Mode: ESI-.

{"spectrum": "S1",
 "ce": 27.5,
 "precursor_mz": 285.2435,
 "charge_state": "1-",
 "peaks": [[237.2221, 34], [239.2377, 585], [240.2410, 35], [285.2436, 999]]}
Ion formula C17H33O3-; adduct and structure open. Likely class: Fatty Acyls.
Assigned peaks: m/z 285.2436 C17H33O3- precursor | m/z 239.2377 C16H31O- (CH2O2 lost) | m/z 237.2221 C16H29O- (CH4O2 lost)

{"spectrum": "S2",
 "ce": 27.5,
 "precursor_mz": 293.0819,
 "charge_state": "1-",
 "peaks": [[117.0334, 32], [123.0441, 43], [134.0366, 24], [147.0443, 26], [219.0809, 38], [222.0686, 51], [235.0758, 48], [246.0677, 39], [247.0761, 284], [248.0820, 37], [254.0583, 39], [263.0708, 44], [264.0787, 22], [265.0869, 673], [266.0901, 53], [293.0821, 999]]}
Ion formula C18H13O4-; adduct and structure open.
Assigned peaks: m/z 293.0821 C18H13O4- precursor | m/z 265.0869 C17H13O3- (CO lost)

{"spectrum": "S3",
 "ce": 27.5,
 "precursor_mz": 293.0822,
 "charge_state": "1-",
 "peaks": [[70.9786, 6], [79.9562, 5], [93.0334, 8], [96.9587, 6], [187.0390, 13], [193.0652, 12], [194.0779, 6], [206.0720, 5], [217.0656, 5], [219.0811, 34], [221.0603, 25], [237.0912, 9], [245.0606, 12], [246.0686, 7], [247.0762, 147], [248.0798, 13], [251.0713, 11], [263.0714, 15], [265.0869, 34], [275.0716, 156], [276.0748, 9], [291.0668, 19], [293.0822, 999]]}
Ion formula C18H13O4-; adduct and structure open.
Assigned peaks: m/z 293.0822 C18H13O4- precursor | m/z 275.0716 C18H11O3- (H2O lost) | m/z 265.0869 C17H13O3- (CO lost) | m/z 263.0714 C17H11O3- (CH2O lost) | m/z 251.0713 C16H11O3- (C2H2O lost) | m/z 247.0762 C17H11O2- (CH2O2 lost) | m/z 245.0606 C17H9O2- (CH4O2 lost)

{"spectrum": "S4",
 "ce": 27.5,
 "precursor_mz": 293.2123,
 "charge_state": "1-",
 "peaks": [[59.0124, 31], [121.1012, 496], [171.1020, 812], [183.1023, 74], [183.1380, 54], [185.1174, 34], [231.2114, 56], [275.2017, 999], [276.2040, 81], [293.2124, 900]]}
FA 18:3;O, C18H30O3, [M-H]- (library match). The places of the oxygens and of any double bond are not determined. Compound class: fatty acid. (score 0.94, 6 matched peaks).
Assigned peaks: m/z 293.2124 C18H29O3- precursor | m/z 275.2017 C18H27O2- (H2O lost)

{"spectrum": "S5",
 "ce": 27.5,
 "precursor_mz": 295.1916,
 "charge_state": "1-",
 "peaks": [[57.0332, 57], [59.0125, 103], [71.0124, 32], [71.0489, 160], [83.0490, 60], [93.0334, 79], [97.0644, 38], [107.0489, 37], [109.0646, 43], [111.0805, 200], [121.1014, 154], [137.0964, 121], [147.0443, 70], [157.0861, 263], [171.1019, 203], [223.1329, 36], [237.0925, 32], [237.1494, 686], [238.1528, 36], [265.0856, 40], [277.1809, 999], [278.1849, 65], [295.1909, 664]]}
C17H27O4-; most likely C17H28O4 as [M-H]-. No structure assigned.
Assigned peaks: m/z 295.1909 C17H27O4- precursor | m/z 277.1809 C17H25O3- (H2O lost) | m/z 237.1494 C14H21O3- (C3H6O lost)

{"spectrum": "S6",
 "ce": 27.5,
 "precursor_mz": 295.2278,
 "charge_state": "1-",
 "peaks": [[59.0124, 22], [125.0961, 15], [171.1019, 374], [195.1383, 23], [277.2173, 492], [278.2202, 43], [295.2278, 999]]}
Lipid FA 18:2;O (C18H32O3, [M-H]-), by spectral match. (fatty acid). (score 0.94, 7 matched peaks).
Assigned peaks: m/z 295.2278 C18H31O3- precursor | m/z 277.2173 C18H29O2- (H2O lost)

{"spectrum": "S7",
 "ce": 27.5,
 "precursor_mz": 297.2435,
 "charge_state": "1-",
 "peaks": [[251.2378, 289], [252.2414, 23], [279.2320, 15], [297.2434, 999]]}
Ion formula C18H33O3-; adduct and structure open. Likely class: Fatty Acyls.
Assigned peaks: m/z 297.2434 C18H33O3- precursor | m/z 251.2378 C17H31O- (CH2O2 lost)

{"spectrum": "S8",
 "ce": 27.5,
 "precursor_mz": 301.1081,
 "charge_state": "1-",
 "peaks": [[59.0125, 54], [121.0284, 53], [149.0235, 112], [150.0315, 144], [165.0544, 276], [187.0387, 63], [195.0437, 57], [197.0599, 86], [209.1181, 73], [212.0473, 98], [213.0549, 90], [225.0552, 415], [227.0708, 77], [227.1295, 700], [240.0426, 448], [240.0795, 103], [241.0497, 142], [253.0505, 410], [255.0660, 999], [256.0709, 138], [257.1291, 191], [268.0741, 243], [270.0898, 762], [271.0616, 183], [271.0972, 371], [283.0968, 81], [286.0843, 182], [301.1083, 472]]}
C17H17O5-; most likely C17H18O5 as [M-H]-. No structure assigned.
Assigned peaks: m/z 301.1083 C17H17O5- precursor | m/z 271.0616 C15H11O5- (C2H6 lost) | m/z 270.0898 C16H14O4-• | m/z 268.0741 C16H12O4-• | m/z 255.0660 C15H11O4- (C2H6O lost) | m/z 253.0505 C15H9O4- (C2H8O lost) | m/z 240.0795 C15H12O3-• | m/z 240.0426 C14H8O4-•

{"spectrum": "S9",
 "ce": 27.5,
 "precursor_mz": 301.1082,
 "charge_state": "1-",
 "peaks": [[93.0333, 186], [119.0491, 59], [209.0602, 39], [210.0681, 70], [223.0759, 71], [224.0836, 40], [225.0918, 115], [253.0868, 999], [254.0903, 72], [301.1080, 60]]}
C17H17O5-; most likely C17H18O5 as [M-H]-. No structure assigned.
Assigned peaks: m/z 301.1080 C17H17O5- precursor | m/z 253.0868 C16H13O3- (CH4O2 lost) | m/z 225.0918 C15H13O2- (C2H4O3 lost)

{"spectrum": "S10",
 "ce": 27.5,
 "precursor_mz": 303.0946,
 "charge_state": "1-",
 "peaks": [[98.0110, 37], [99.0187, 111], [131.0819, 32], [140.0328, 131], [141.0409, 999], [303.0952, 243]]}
C10H15N4O7-; most likely C10H16N4O7 as [M-H]-. No structure assigned.
Assigned peaks: m/z 303.0952 C10H15N4O7- precursor | m/z 141.0409 C3H9O6-
Possible structures for C10H16N4O7 [M-H]- (probability): Vicine, Nc1nc(N)c(OC2OC(CO)C(O)C(O)C2O)c(=O)[nH]1, p=0.21 | something else, p=0.79

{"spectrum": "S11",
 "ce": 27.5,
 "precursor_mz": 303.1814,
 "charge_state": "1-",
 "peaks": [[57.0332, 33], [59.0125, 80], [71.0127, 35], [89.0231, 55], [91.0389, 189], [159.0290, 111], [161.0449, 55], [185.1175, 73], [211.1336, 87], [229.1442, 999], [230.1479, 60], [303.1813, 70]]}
Ion formula C15H27O6-; adduct and structure open.
Assigned peaks: m/z 303.1813 C15H27O6- precursor | m/z 229.1442 C12H21O4- (C3H6O2 lost) | m/z 211.1336 C12H19O3- (C3H8O3 lost)

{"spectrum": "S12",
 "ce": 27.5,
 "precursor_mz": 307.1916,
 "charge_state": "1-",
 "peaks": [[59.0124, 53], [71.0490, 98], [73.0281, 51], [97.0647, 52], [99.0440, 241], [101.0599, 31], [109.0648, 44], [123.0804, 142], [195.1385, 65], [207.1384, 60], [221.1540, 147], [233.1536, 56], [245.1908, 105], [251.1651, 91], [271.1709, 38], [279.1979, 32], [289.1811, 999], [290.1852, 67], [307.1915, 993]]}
Ion formula C18H27O4-; adduct and structure open.
Assigned peaks: m/z 307.1915 C18H27O4- precursor | m/z 289.1811 C18H25O3- (H2O lost) | m/z 251.1651 C15H23O3- (C3H4O lost) | m/z 245.1908 C17H25O- (CH2O3 lost)

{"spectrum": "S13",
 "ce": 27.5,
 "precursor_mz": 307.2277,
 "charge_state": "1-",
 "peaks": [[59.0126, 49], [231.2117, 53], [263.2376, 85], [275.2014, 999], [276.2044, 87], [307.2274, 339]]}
C19H31O3-; most likely C19H32O3 as [M-H]-. No structure assigned. Likely class: Fatty Acyls.
Assigned peaks: m/z 307.2274 C19H31O3- precursor | m/z 275.2014 C18H27O2- (CH4O lost) | m/z 231.2117 C17H27- (C2H4O3 lost)
Possible structures for C19H32O3 [M-H]- (probability): 13-methoxyoctadeca-9,11,15-trienoic acid, CCC=CCC(C=CC=CCCCCCCCC(=O)O)OC, p=0.34 | CCCCCC=CC(C=CCC=CCCCCC(=O)O)OC, p=0.11 | 9-methoxyoctadeca-10,12,15-trienoic acid, CCC=CCC=CC=CC(CCCCCCCC(=O)O)OC, p=0.06 | something else, p=0.49

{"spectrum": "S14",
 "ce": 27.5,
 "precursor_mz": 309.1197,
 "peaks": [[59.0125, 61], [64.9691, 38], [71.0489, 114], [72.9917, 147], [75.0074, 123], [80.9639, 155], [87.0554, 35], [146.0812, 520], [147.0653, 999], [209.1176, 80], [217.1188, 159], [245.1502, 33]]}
Unknown.

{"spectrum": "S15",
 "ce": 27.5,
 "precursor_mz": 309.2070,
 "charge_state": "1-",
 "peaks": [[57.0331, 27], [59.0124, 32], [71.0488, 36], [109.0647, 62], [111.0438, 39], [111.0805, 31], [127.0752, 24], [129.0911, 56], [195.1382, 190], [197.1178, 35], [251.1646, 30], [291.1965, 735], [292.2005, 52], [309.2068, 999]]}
Ion formula C18H29O4-; adduct and structure open.
Assigned peaks: m/z 309.2068 C18H29O4- precursor | m/z 291.1965 C18H27O3- (H2O lost)

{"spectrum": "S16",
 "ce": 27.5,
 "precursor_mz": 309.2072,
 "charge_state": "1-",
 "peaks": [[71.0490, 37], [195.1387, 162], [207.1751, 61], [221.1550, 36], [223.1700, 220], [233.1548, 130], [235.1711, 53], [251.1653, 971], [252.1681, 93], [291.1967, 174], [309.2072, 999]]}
Ion formula C18H29O4-; adduct and structure open. Likely class: Fatty Acyls.
Assigned peaks: m/z 309.2072 C18H29O4- precursor | m/z 291.1967 C18H27O3- (H2O lost) | m/z 251.1653 C15H23O3- (C3H6O lost) | m/z 235.1711 C15H23O2- (C3H6O2 lost) | m/z 233.1548 C15H21O2- (C3H8O2 lost) | m/z 207.1751 C14H23O- | m/z 195.1387 C12H19O2-

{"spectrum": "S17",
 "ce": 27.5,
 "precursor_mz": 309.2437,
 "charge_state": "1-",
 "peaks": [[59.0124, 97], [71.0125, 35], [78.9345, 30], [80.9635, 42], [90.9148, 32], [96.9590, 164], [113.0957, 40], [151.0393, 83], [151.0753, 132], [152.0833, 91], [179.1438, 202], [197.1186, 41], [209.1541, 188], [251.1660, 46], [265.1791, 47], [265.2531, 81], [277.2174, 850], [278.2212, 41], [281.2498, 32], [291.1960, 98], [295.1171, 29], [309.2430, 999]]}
C19H33O3-; most likely C19H34O3 as [M-H]-. No structure assigned. Likely class: Fatty Acyls.
Assigned peaks: m/z 309.2430 C19H33O3- precursor | m/z 277.2174 C18H29O2- (CH4O lost) | m/z 251.1660 C15H23O3- (C4H10 lost) | m/z 197.1186 C11H17O3- | m/z 179.1438 C12H19O-

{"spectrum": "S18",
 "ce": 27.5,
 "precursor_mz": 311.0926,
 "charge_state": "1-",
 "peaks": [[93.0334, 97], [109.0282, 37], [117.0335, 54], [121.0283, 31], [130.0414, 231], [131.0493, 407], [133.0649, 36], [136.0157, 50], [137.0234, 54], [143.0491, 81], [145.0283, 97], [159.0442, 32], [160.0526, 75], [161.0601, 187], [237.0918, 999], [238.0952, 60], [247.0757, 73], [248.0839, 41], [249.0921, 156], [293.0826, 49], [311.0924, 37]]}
C18H15O5-; most likely C18H16O5 as [M-H]-. No structure assigned.
Assigned peaks: m/z 311.0924 C18H15O5- precursor | m/z 293.0826 C18H13O4- (H2O lost) | m/z 249.0921 C17H13O2- (CH2O3 lost) | m/z 237.0918 C16H13O2- (C2H2O3 lost)

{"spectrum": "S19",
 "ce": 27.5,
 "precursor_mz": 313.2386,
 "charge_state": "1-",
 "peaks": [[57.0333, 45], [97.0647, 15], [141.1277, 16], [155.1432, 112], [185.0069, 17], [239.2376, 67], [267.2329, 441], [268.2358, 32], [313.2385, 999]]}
Ion formula C18H33O4-; adduct and structure open.
Assigned peaks: m/z 313.2385 C18H33O4- precursor | m/z 267.2329 C17H31O2- (CH2O2 lost)

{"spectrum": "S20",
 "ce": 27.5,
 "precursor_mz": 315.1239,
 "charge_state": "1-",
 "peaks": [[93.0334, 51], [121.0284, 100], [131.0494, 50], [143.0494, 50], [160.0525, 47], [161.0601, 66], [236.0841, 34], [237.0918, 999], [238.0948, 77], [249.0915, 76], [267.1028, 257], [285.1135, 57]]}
C18H19O5-; most likely C18H20O5 as [M-H]-. No structure assigned.
Assigned peaks: m/z 285.1135 C17H17O4- (CH2O lost) | m/z 267.1028 C17H15O3- (CH4O2 lost) | m/z 237.0918 C16H13O2- (C2H6O3 lost)
Possible structures for C18H20O5 [M-H]- (probability): OCC1C(c2ccc(O)cc2)OCC1C(O)c1ccc(O)cc1 (in silico), p=0.15 | something else, p=0.85

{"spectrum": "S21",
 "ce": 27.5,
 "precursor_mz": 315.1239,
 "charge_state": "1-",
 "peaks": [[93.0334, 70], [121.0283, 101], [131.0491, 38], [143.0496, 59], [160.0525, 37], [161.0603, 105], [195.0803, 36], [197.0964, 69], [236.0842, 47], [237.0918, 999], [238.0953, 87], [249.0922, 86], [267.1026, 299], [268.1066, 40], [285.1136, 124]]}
C18H19O5-; most likely C18H20O5 as [M-H]-. No structure assigned.
Assigned peaks: m/z 285.1136 C17H17O4- (CH2O lost) | m/z 267.1026 C17H15O3- (CH4O2 lost) | m/z 249.0922 C17H13O2- (CH6O3 lost) | m/z 237.0918 C16H13O2- (C2H6O3 lost) | m/z 161.0603 C10H9O2-
Possible structures for C18H20O5 [M-H]- (probability): OCC1C(c2ccc(O)cc2)OCC1C(O)c1ccc(O)cc1 (in silico), p=0.15 | something else, p=0.85

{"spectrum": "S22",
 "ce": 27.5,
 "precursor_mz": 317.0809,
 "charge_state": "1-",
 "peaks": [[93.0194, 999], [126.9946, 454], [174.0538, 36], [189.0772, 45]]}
Ion C12H17N2O6S-; neutral C12H18N2O6S, RDBE 5; structure open.
Assigned peaks: m/z 189.0772 C8H13O5- | m/z 93.0194 C2H5O4-

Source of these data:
Species named by the depositors: Cucurbita moschata
Mass spectrometer: Q Exactive
Title: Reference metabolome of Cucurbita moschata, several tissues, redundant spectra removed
